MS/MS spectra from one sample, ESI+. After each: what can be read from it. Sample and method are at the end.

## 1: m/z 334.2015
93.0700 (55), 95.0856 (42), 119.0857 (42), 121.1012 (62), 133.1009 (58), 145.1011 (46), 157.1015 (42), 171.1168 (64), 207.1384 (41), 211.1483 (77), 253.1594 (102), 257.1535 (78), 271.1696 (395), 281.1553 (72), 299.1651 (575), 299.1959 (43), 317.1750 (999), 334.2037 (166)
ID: C19H28NO4+; most likely C19H24O4 as [M+NH4]+. No structure assigned. Elutes at 541 s.
Assigned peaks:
  93.0700 C7H9+
  95.0856 C7H11+
  119.0857 C9H11+
  121.1012 C9H13+
  133.1009 C10H13+
  145.1011 C11H13+
  157.1015 C12H13+
  171.1168 C13H15+
  207.1384 C13H19O2+
  211.1483 C16H19+
  253.1594 C18H21O+ (loss of CH7NO3)
  257.1535 C17H21O2+ (loss of C2H7NO2)
  271.1696 C18H23O2+ (loss of CH5NO2)
  299.1651 C19H23O3+ (loss of H2O + NH3)
  317.1750 C19H25O4+ (loss of NH3)
  334.2037 precursor

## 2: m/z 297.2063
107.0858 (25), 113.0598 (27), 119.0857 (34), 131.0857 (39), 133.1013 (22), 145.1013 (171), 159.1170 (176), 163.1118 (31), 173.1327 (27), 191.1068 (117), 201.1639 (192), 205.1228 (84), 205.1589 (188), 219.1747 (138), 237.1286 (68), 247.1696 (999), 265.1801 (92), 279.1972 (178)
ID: Ion formula C17H29O4+; adduct and structure open. Elutes at 544 s.
Assigned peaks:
  145.1013 C11H13+
  159.1170 C12H15+
  201.1639 C15H21+ (loss of C2H8O4)
  205.1589 C14H21O+ (loss of C3H8O3)
  219.1747 C15H23O+ (loss of C2H6O3)
  247.1696 C16H23O2+ (loss of CH6O2)
  265.1801 C16H25O3+ (loss of CH4O)

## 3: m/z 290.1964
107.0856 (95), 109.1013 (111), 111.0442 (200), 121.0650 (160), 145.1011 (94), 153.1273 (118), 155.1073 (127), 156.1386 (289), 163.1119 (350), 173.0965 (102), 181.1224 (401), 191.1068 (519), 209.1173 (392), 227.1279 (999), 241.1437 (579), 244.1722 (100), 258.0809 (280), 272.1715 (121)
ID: Ion formula C14H28NO5+; adduct and structure open. Elutes at 545 s.
Assigned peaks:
  107.0856 C8H11+
  109.1013 C8H13+
  111.0442 C6H7O2+
  121.0650 C8H9O+
  145.1011 C11H13+
  153.1273 C10H17O+
  155.1073 C9H15O2+
  156.1386 C9H18NO+
  163.1119 C11H15O+
  173.0965 C12H13O+
  181.1224 C11H17O2+
  191.1068 C12H15O2+ (loss of C2H13NO3)
  209.1173 C12H17O3+ (loss of C2H11NO2)
  227.1279 C12H19O4+ (loss of C2H9NO)
  241.1437 C13H21O4+ (loss of CH7NO)

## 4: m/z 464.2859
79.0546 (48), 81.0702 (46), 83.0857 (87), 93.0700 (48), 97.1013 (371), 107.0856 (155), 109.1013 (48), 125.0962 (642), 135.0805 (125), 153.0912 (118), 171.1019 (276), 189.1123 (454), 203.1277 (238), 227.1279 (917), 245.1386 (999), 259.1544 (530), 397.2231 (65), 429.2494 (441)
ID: C22H42NO9+; most likely C22H38O9 as [M+NH4]+. No structure assigned. Elutes at 546 s.
Assigned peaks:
  79.0546 C6H7+
  81.0702 C6H9+
  83.0857 C6H11+
  93.0700 C7H9+
  97.1013 C7H13+
  107.0856 C8H11+
  109.1013 C8H13+
  125.0962 C8H13O+
  135.0805 C9H11O+
  153.0912 C9H13O2+
  171.1019 C9H15O3+
  189.1123 C9H17O4+
  203.1277 C10H19O4+
  227.1279 C12H19O4+
  245.1386 C12H21O5+
  259.1544 C13H23O5+
  397.2231 C21H33O7+ (loss of CH9NO2)
  429.2494 C22H37O8+ (loss of H2O + NH3)
Structure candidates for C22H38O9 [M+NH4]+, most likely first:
  0.05 COC(=O)CCCCCCCC(=O)OCC(O)COC(=O)CCCCCCCC(=O)O (in silico)
  0.04 COC(=O)CCCCCCCC(=O)OC(CO)COC(=O)CCCCCCCC(=O)O (in silico)
  0.04 COC(=O)CCCCCCCC(=O)OCC(CO)OC(=O)CCCCCCCC(=O)O (in silico)
  0.87 none of these

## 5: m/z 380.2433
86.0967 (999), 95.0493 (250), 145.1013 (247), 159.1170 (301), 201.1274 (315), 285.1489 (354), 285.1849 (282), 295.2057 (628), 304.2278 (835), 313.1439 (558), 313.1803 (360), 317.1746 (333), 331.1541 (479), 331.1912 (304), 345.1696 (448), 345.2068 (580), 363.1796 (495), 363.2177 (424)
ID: Ion formula C21H34NO5+; adduct and structure open. Elutes at 547 s.
Assigned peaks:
  95.0493 C6H7O+
  145.1013 C11H13+
  159.1170 C12H15+
  201.1274 C14H17O+
  285.1489 C18H21O3+ (loss of C3H13NO2)
  285.1849 C19H25O2+ (loss of C2H9NO3)
  304.2278 C19H30NO2+ (loss of C2H4O3)
  313.1803 C20H25O3+ (loss of CH9NO2)
  317.1746 C19H25O4+ (loss of C2H9NO)
  331.1912 C20H27O4+ (loss of CH7NO)
  345.2068 C21H29O4+ (loss of H2O + NH3)
  363.2177 C21H31O5+ (loss of NH3)

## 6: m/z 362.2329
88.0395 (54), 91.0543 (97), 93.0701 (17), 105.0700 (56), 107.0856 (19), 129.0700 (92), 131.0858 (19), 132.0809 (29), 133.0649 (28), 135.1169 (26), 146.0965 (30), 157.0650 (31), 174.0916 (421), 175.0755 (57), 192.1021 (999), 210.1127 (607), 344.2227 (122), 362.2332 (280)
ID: Ion formula C21H32NO4+; adduct and structure open. Elutes at 548 s.
Assigned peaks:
  88.0395 C3H6NO2+
  91.0543 C7H7+
  105.0700 C8H9+
  129.0700 C10H9+
  174.0916 C11H12NO+
  175.0755 C11H11O2+
  192.1021 C11H14NO2+
  210.1127 C11H16NO3+
  344.2227 C21H30NO3+ (loss of H2O)
  362.2332 precursor

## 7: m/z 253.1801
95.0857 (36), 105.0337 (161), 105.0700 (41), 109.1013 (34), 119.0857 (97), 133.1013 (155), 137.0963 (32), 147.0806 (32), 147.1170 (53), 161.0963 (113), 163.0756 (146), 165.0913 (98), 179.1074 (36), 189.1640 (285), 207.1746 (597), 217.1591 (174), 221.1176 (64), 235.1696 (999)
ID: C15H25O3+; most likely C15H24O3 as [M+H]+. No structure assigned. Elutes at 549 s.
Assigned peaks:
  105.0337 C7H5O+
  105.0700 C8H9+
  119.0857 C9H11+
  133.1013 C10H13+
  147.1170 C11H15+
  165.0913 C10H13O2+ (loss of C5H12O)
  189.1640 C14H21+ (loss of CH2O2 + H2O)
  207.1746 C14H23O+ (loss of CH2O2)
  217.1591 C15H21O+ (loss of 2 H2O)
  235.1696 C15H23O2+ (loss of H2O)

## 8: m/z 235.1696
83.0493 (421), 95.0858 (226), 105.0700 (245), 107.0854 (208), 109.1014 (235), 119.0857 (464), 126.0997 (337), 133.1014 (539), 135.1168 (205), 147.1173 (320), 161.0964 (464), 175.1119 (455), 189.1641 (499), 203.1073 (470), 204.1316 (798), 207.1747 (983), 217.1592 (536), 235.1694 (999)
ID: Ion formula C15H23O2+; adduct and structure open. Possibly an in-source product of scan 7. Elutes at 549 s.
Assigned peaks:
  83.0493 C5H7O+
  95.0858 C7H11+
  105.0700 C8H9+
  107.0854 C8H11+
  109.1014 C8H13+
  119.0857 C9H11+
  133.1014 C10H13+
  135.1168 C10H15+
  147.1173 C11H15+ (loss of C4H8O2)
  161.0964 C11H13O+ (loss of C4H10O)
  175.1119 C12H15O+ (loss of C3H8O)
  189.1641 C14H21+ (loss of CH2O2)
  207.1747 C14H23O+ (loss of CO)
  217.1592 C15H21O+ (loss of H2O)
  235.1694 precursor

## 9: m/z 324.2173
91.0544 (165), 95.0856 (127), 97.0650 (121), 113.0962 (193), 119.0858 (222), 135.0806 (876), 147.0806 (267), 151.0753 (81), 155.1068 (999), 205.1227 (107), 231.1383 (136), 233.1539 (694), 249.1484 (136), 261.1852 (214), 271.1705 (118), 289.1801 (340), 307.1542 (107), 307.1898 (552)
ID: C18H30NO4+; most likely C18H26O4 as [M+NH4]+. No structure assigned. Elutes at 550 s.
Assigned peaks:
  91.0544 C7H7+
  95.0856 C7H11+
  97.0650 C6H9O+
  113.0962 C7H13O+
  119.0858 C9H11+
  135.0806 C9H11O+
  147.0806 C10H11O+
  151.0753 C9H11O2+
  155.1068 C9H15O2+
  205.1227 C13H17O2+
  231.1383 C15H19O2+ (loss of C3H11NO2)
  233.1539 C15H21O2+ (loss of C3H9NO2)
  249.1484 C15H21O3+ (loss of C3H9NO)
  261.1852 C17H25O2+ (loss of CH5NO2)
  271.1705 C18H23O2+ (loss of 2 H2O + NH3)
  289.1801 C18H25O3+ (loss of H2O + NH3)

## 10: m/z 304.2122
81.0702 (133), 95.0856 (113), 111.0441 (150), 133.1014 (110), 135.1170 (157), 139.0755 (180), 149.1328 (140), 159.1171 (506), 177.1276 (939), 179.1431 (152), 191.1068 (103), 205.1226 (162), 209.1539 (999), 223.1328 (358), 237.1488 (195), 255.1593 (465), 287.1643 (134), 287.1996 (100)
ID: C15H30NO5+; most likely C15H26O5 as [M+NH4]+. No structure assigned. Elutes at 553 s.
Assigned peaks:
  81.0702 C6H9+
  95.0856 C7H11+
  111.0441 C6H7O2+
  133.1014 C10H13+
  135.1170 C10H15+
  139.0755 C8H11O2+
  149.1328 C11H17+
  159.1171 C12H15+
  177.1276 C12H17O+
  179.1431 C12H19O+
  191.1068 C12H15O2+
  205.1226 C13H17O2+ (loss of C2H13NO3)
  209.1539 C13H21O2+ (loss of C2H9NO3)
  223.1328 C13H19O3+ (loss of C2H11NO2)
  237.1488 C14H21O3+ (loss of CH9NO2)
  255.1593 C14H23O4+ (loss of CH7NO)

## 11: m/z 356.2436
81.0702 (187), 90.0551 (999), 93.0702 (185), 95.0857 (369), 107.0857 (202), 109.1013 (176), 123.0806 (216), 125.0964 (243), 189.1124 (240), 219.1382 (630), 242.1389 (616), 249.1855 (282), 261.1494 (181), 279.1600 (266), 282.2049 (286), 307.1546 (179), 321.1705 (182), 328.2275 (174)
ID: Ion formula C19H34NO5+; adduct and structure open. Likely class: Carboxylic acids and derivatives. Elutes at 554 s.
Assigned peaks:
  81.0702 C6H9+
  90.0551 C3H8NO2+
  93.0702 C7H9+
  95.0857 C7H11+
  107.0857 C8H11+
  109.1013 C8H13+
  123.0806 C8H11O+
  125.0964 C8H13O+
  189.1124 C9H17O4+
  242.1389 C12H20NO4+
  249.1855 C16H25O2+
  261.1494 C16H21O3+ (loss of C3H13NO2)
  279.1600 C16H23O4+ (loss of C3H11NO)

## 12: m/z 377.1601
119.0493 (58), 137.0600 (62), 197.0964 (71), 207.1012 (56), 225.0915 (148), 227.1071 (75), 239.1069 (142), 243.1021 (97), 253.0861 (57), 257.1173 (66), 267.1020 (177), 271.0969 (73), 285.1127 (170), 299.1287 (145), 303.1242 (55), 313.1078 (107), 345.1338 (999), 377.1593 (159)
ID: C20H25O7+; most likely C20H24O7 as [M+H]+. No structure assigned. Elutes at 555 s.
Assigned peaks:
  119.0493 C8H7O+
  137.0600 C8H9O2+
  197.0964 C14H13O+
  207.1012 C12H15O3+
  225.0915 C15H13O2+
  227.1071 C15H15O2+
  239.1069 C16H15O2+
  243.1021 C15H15O3+
  257.1173 C16H17O3+
  267.1020 C17H15O3+
  271.0969 C16H15O4+
  285.1127 C17H17O4+ (loss of C3H8O3)
  299.1287 C18H19O4+ (loss of C2H6O3)
  313.1078 C18H17O5+ (loss of C2H8O2)
  345.1338 C19H21O6+ (loss of CH4O)
  377.1593 precursor

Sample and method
Source given for the study: Ocean Environmental Samples
MS platform: Q Exactive
Method: Q Exactive LC-MS
Project: 220420 PlumesBlooms EnvMetabOrbi
